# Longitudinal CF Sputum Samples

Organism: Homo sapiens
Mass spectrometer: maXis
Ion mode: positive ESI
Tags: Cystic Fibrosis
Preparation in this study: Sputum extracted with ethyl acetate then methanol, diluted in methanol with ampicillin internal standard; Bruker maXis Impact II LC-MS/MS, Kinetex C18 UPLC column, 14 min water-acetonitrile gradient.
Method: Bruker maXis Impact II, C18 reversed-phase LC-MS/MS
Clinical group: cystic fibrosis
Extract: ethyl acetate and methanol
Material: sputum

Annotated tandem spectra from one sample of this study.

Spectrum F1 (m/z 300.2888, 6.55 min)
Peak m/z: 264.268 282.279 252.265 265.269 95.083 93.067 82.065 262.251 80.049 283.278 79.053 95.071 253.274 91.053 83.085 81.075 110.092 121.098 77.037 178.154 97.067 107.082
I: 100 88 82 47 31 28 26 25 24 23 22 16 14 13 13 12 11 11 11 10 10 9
ion: [C18H34N+] [C18H36NO+] [C17H34N+] - - - [C5H8N+] - - - [C6H7+] - - [C7H7+] [C6H11+] - - - - - - -
Annotation?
Tentative: SPB 18:1;O2 (C18H37NO2, [M+H]+).

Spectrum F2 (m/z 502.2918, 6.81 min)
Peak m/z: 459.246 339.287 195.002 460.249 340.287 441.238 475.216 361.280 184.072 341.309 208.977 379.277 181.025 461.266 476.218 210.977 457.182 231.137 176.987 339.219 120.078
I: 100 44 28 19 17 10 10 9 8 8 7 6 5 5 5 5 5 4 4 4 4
ion: [C21H41NaO7P+] [C21H39O3+] [C3H9NaO6P+] - - - - - - - - [C21H40NaO4+] - [C23H42O7P+] - - - [C15H19O2+] - - [C6H11NNa+]
Identity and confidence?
Ion formula C23H46NNaO7P+; adduct and structure open. Likely class: Glycerophospholipids. (p = 1.00)

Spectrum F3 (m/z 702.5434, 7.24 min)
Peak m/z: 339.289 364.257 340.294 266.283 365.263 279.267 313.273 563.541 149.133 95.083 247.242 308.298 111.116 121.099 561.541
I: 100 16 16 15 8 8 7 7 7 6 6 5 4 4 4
ion: [C24H37N+•] [C18H39NO4P+] - [C18H36N+] - [C19H35O+] [C19H37O3+] - - - - - [C8H15+] - -
Annotation?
[M+H]+ of PE O-34:2, C39H76NO7P. (p = 0.91)
